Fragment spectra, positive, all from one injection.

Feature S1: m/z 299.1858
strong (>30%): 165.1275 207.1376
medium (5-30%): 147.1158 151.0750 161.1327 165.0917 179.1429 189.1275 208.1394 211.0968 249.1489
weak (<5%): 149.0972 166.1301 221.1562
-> Likely formula C16H26O5 ([M+H]+, ion C16H27O5+). tR 8.4 min.
Ranked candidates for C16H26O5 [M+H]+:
  Artemether, COC1OC2OC3(C)CCC4C(C)CCC(C1C)C24OO3: 0.30
  CCCCC(OC)C1(O)C(C)=C(C)C(=O)C1CC(=O)OC: 0.04
  CCCCC1=CC2OC(C)(OC)C(C)(OC)OC2CC1=O: 0.03
  other: 0.63
Peaks:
  149.0972: C10H13O+
  151.0750: C9H11O2+
  161.1327: C12H17+
  165.0917: C10H13O2+
  165.1275: C11H17O+
  179.1429: C12H19O+
  189.1275: C13H17O+
  207.1376: C13H19O2+ loss of C3H8O3
  211.0968: C11H15O4+ loss of C5H12O
  249.1489: C15H21O3+ loss of CH6O2

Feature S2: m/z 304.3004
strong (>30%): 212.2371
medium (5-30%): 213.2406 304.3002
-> Benzododecinium, CCCCCCCCCCCC[N+](C)(C)Cc1ccccc1 or a close isomer (C21H38N, [M]+). Likely class: Benzene and substituted derivatives. tR 8.9 min.
Ranked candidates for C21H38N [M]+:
  Benzododecinium, CCCCCCCCCCCC[N+](C)(C)Cc1ccccc1: 0.94
  other: 0.06
Peaks:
  212.2371: C14H30N+ loss of C7H8
  304.3002: C21H38N+ (precursor)

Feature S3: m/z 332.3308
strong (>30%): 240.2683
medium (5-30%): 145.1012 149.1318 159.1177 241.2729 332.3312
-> Benzyl-dimethyl-tetradecylammonium, CCCCCCCCCCCCCC[N+](C)(C)Cc1ccccc1 or a close isomer (C23H42N, [M]+). Likely class: Benzene and substituted derivatives. tR 9.5 min.
Ranked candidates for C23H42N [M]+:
  Benzyl-dimethyl-tetradecylammonium, CCCCCCCCCCCCCC[N+](C)(C)Cc1ccccc1: 0.39
  other: 0.61
Peaks:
  145.1012: C11H13+
  149.1318: C11H17+
  159.1177: C12H15+
  240.2683: C16H34N+ loss of C7H8
  332.3312: C23H42N+ (precursor)

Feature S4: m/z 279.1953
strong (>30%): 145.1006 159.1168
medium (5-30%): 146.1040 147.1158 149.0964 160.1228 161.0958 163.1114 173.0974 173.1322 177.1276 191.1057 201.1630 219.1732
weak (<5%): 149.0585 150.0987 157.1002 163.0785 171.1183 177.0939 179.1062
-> Ion formula C17H27O3+; adduct and structure open. tR 9.5 min.
Peaks:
  145.1006: C11H13+
  149.0964: C10H13O+
  159.1168: C12H15+
  161.0958: C11H13O+
  163.1114: C11H15O+
  173.1322: C13H17+
  177.1276: C12H17O+
  179.1062: C11H15O2+
  201.1630: C15H21+ loss of C2H6O3

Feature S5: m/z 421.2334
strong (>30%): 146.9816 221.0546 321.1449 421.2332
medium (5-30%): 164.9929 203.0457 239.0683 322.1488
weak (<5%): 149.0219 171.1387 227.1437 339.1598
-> Likely formula C18H39O7P ([M+Na]+, ion C18H39NaO7P+). Likely class: Organic phosphoric acids and derivatives. tR 9.6 min.
Ranked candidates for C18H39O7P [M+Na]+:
  Tri(butoxyethyl)phosphate, CCCCOCCOP(=O)(OCCOCCCC)OCCOCCCC: 0.17
  other: 0.83
Peaks:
  146.9816: C2H5NaO4P+
  164.9929: C2H7NaO5P+
  171.1387: C10H19O2+
  221.0546: C6H15NaO5P+
  227.1437: C16H19O+
  239.0683: C8H16O6P+
  321.1449: C12H27NaO6P+
  421.2332: C18H39NaO7P+ (precursor)

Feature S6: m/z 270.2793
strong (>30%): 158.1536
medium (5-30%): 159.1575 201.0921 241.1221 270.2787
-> Ion formula C17H36NO+; adduct and structure open. tR 10.1 min.
Peaks:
  158.1536: C9H20NO+
  270.2787: C17H36NO+ (precursor)

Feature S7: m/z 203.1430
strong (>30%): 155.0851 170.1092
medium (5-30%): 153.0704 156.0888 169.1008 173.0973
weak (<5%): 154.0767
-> Ion formula C14H19O+; adduct and structure open. tR 9.1 min.
Peaks:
  155.0851: C12H11+ loss of C2H8O
  169.1008: C13H13+ loss of CH6O
  170.1092: C13H14+•

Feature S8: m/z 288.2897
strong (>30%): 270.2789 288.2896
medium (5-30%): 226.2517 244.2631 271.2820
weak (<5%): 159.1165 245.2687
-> Ion formula C17H38NO2+; adduct and structure open. tR 8.0 min.
Ranked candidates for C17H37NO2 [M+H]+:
  1-[1-hydroxyethyl(tridecyl)amino]ethanol, CCCCCCCCCCCCCN(C(C)O)C(C)O: 0.34
  other: 0.66
Peaks:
  244.2631: C15H34NO+ loss of C2H4O
  270.2789: C17H36NO+ loss of H2O
  288.2896: C17H38NO2+ (precursor)

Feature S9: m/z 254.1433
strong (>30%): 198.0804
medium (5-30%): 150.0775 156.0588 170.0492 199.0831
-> [M+H]+ of Irgarol (C11H19N5S); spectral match. CC(C)(C)Nc1nc(NC2CC2)nc(SC)n1 A positional isomer or stereoisomer could give the same spectrum. Belongs to Triazines. tR 6.7 min.
Peaks:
  150.0775: C6H8N5+
  156.0588: C6H10N3S+ loss of C5H10N2
  170.0492: C5H8N5S+ loss of C6H12
  198.0804: C7H12N5S+ loss of C4H8

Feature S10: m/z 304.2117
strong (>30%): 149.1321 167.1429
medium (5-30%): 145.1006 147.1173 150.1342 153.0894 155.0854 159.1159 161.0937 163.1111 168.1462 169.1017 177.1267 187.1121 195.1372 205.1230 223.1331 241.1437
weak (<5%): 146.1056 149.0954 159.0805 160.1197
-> Likely formula C15H26O5 ([M+NH4]+, ion C15H30NO5+). tR 8.5 min.
Peaks:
  145.1006: C11H13+
  147.1173: C11H15+
  149.0954: C10H13O+
  149.1321: C11H17+
  155.0854: C12H11+
  159.0805: C11H11O+
  163.1111: C11H15O+
  167.1429: C11H19O+
  177.1267: C12H17O+
  187.1121: C13H15O+
  195.1372: C12H19O2+
  205.1230: C13H17O2+ loss of C2H13NO3
  223.1331: C13H19O3+ loss of C2H11NO2
  241.1437: C13H21O4+ loss of C2H9NO

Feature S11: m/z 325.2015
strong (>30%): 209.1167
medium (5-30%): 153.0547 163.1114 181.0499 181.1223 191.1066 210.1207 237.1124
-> Likely formula C18H28O5 ([M+H]+, ion C18H29O5+). tR 9.1 min.
Peaks:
  153.0547: C8H9O3+
  163.1114: C11H15O+
  181.0499: C9H9O4+
  181.1223: C11H17O2+
  191.1066: C12H15O2+
  209.1167: C12H17O3+
  237.1124: C13H17O4+ loss of C5H12O

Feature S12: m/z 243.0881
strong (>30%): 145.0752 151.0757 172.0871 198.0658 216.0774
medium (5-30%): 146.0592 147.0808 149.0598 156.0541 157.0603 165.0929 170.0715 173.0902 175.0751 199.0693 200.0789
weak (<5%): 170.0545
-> [M+H]+ of C12H10N4O2. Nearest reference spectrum lumichrome, Cc1cc2nc3nc(O)nc(O)c3nc2cc1C; the fit is partial, so an isomer is as likely. Compound class: Pteridines and derivatives. tR 4.1 min.
Peaks:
  145.0752: C9H9N2+ loss of C3H2N2O2
  170.0715: C10H8N3+ loss of C2H3NO2
  172.0871: C10H10N3+ loss of C2HNO2
  198.0658: C11H8N3O+ loss of CH3NO
  216.0774: C11H10N3O2+ loss of HCN

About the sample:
Source given for the study: environmental samples
Study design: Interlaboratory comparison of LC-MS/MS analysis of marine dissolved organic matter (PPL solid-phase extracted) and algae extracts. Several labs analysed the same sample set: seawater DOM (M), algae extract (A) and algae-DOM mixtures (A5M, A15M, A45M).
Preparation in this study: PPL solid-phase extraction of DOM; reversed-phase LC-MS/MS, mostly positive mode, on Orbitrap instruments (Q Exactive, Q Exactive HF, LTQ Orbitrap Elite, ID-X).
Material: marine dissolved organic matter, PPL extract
Extract: PPL solid-phase extraction
Method: laboratory 10
Dataset: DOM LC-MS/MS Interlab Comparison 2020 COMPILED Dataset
